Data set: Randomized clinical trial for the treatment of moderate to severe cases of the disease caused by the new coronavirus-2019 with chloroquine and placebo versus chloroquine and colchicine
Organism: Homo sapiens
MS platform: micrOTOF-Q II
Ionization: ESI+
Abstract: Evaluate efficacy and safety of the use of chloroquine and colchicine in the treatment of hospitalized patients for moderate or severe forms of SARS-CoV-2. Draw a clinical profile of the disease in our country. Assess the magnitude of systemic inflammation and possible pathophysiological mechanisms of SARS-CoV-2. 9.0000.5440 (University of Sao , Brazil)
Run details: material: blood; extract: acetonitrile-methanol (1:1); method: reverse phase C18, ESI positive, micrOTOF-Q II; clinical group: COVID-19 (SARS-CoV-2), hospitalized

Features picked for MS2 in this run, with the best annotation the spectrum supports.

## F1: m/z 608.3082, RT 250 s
415.2484=100 "C18H39O10+ loss of C6H11NO6";416.2526=21;608.3067=16 "precursor";417.2541=4;371.2201=3;327.1960=2
Call: Ion C24H50NO16+, likely [M+NH4]+ of C24H46O16; structure open.
Chance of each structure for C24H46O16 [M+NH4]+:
  O=C(O)C1OC(OCCOCCOCCOCCOCCOCCOCCOCCOCCO)C(O)C(O)C1O (in silico), p=0.19
  other, p=0.81

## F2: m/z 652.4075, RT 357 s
635.3807=100 "C28H59O15+ loss of NH3";652.4066=99 "precursor";636.3826=35;309.1874=8 "C14H29O7+";637.3895=6;133.0865=5 "C6H13O3+";353.2134=5;397.2333=5;591.3588=4 "C26H55O14+ loss of C2H7NO";441.2671=4;265.1632=4;547.3306=3;529.3129=3;650.4032=3;459.2791=2;415.2469=2;398.2418=2;503.2998=2;592.3593=2
Call: Ion formula C28H62NO15+; adduct and structure open. Likely class: Organooxygen compounds.

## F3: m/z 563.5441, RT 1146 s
282.2756=100 "C18H36NO+";283.2784=16;265.2495=12 "C18H33O+";107.0807=3;284.2861=3;95.0810=2
Call: Ion formula C36H71N2O2+; adduct and structure open.

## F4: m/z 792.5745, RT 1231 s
792.5781=100 "precursor";651.5416=13;652.5213=12 "C35H75NO7P+ loss of C7H8O3";410.3259=10 "C24H44NO4+";566.7672=8;653.5266=7;343.9844=7;482.3081=7;483.3450=7 "C24H52O7P+";104.0994=7;607.5579=7;405.2817=6;491.6973=6;464.3851=5 "C25H55NO4P+";651.7237=5;540.2216=5;761.3534=5;517.4440=5 "C30H61O6+";610.7581=5;784.5873=5;401.9358=5;758.5453=5;780.5415=5;219.7879=5;787.9524=5;776.3049=5;610.2913=4;747.4676=4;781.5724=4;355.9883=4;780.8392=4;714.6260=4;788.5762=4;602.5520=4 "C39H72NO3+ loss of C3H11O7P";605.5674=4 "C36H78O4P+ loss of C6H5NO6";778.4072=4
Call: [M+H]+ of PS 36:0, C42H82NO10P (rule-based lipid annotation). Sum composition; the individual chains are not resolved.

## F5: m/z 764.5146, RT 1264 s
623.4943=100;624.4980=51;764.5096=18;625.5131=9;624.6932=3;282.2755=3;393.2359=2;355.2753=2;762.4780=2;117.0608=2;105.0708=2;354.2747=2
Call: Ion C43H75NO8P+, likely [M+H]+ of C43H74NO8P; structure open. Likely class: Glycerophospholipids.

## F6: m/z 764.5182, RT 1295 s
623.4977=100;624.4879=46;761.5473=16;762.7019=15;104.0987=14;762.5475=12;577.5123=8;437.1906=8;579.3943=8 "C30H60O8P+ loss of C13H15N";611.4329=8;313.2860=7 "C23H37+";112.1185=7;321.8994=7;623.7888=7;594.3412=7;385.2635=7;281.2779=7;624.7225=7;442.9239=7;625.4940=6;639.9955=6;308.2779=6;331.9426=6;626.5199=6;622.1646=6;282.3220=5;361.9219=5;336.7363=5;578.5168=5;603.0653=5;105.0616=5;354.2865=5;589.2512=5;310.2903=5;565.3264=5 "C31H50O7P+ loss of C12H25NO";595.9205=5
Call: Fragments are those of a phosphatidylethanolamine. Mass fits PE 38:6, C43H74NO8P, as [M+H]+.

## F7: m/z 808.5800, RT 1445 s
808.5749=100 "precursor";627.5344=14 "C41H71O4+ loss of C5H12NO4P";184.0724=12 "C5H15NO4P+";124.9936=10;104.1062=5 "C5H14NO+";98.9752=3;115.0727=3;625.4948=3;87.0898=3;267.9940=3;363.2819=3;778.5772=2 "C45H81NO7P+ loss of CH2O";790.5787=2 "C46H81NO7P+ loss of H2O";479.3297=2 "C28H48O4P+";467.2236=2;606.6414=2;326.2936=2;768.5853=2;117.0994=2;119.0793=2;804.9503=2;123.0768=2;675.5399=2;605.5449=2;615.4698=2 "C35H68O6P+ loss of C11H15NO2";806.6552=2;528.3118=2 "C27H47NO7P+";341.2772=2;751.5806=2;644.4470=2;264.2753=2;449.4431=2;648.7565=2;807.0353=2;466.3535=2 "C27H48NO5+";639.5265=2
Call: [M+H]+ of PC 38:5, C46H82NO8P (rule-based lipid annotation).

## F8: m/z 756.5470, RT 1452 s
756.5480=100 "precursor";184.0746=21;754.4997=14;124.9968=12;479.3804=6;104.1091=4;695.4521=4;287.1767=3;98.9756=3;614.4413=3;393.3185=3;721.4240=3;571.3085=3;753.0756=3;529.3545=3;571.4017=3;357.1706=2 "C21H25O5+";683.5001=2 "C39H72O7P+ loss of C3H7NO";696.4965=2 "C39H71NO7P+ loss of C3H8O";125.9936=2 "CH5NO4P+";569.4380=2;288.9613=2;351.1342=2;440.2685=2;482.3639=2;291.2079=2;314.9959=2;328.8943=2;331.2621=2 "C22H35O2+";327.0859=2;306.2774=2 "C20H36NO+";438.8083=2;442.1033=2;466.0708=2;573.1319=2;679.5788=2
Call: [M+H]+ of PC 34:3, C42H78NO8P (rule-based lipid annotation). Only the total of carbons and double bonds is known.

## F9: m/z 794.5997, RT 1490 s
794.5966=100 "precursor";184.0743=9;737.4357=7;125.0016=6;738.4566=5;98.9768=3;291.2216=2;104.1050=2 "C5H14NO+";398.2587=2;529.8636=2;186.0733=2;119.0784=2;117.0694=2 "C9H9+";357.7674=2;412.3367=2;569.4282=2 "C33H62O5P+";489.4314=2 "C32H57O3+";499.1138=2;346.4111=2;472.7279=2;780.3229=2;420.0632=2;782.9232=2;621.4119=2;496.4124=1;617.4504=1 "C34H66O7P+ loss of C12H19N";521.4246=1;645.4466=1;720.7963=1;305.9804=1;437.1461=1;792.3016=1;674.7895=1;713.3361=1;750.3250=1;758.5400=1
Call: ether phosphatidylcholine; PC O-38:5; C46H84NO7P; [M+H]+.

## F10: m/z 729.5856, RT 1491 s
729.5839=100 "precursor";124.9974=9 "C4HN2O3+";727.4908=8;184.0713=6 "C5H15NO4P+";726.5004=6;711.5733=3 "C41H80N2O5P+ loss of H2O";104.1012=3;697.4999=2;712.5439=2;98.9788=2;620.9133=2;592.5373=2 "C34H75NO4P+ loss of C7H7NO2";548.3140=2;384.2929=2;552.3242=2;633.4024=2;668.6752=2;185.0759=1;331.2297=1;644.3983=1;696.4241=1;341.4033=1;594.2913=1;389.2884=1;432.2082=1;475.2739=1;716.4809=1;459.2875=1 "C24H44O6P+";621.3632=1;671.5968=1;714.4954=1;589.5356=1;649.5056=1 "C38H70N2O4P+ loss of C3H12O2";630.5234=1 "C36H73NO5P+ loss of C5H9NO";291.2020=1;321.0496=1
Call: Fragments are those of a sphingomyelin. Mass fits SM 36:2;O2, C41H81N2O6P, as [M+H]+.

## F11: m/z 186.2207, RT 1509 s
130.1575=100 "C8H20N+ loss of C4H8";131.1640=31;182.0850=19;131.0933=6;129.9363=4;130.9823=4
Call: Ion formula C12H28N+; adduct and structure open. Likely class: Organonitrogen compounds.
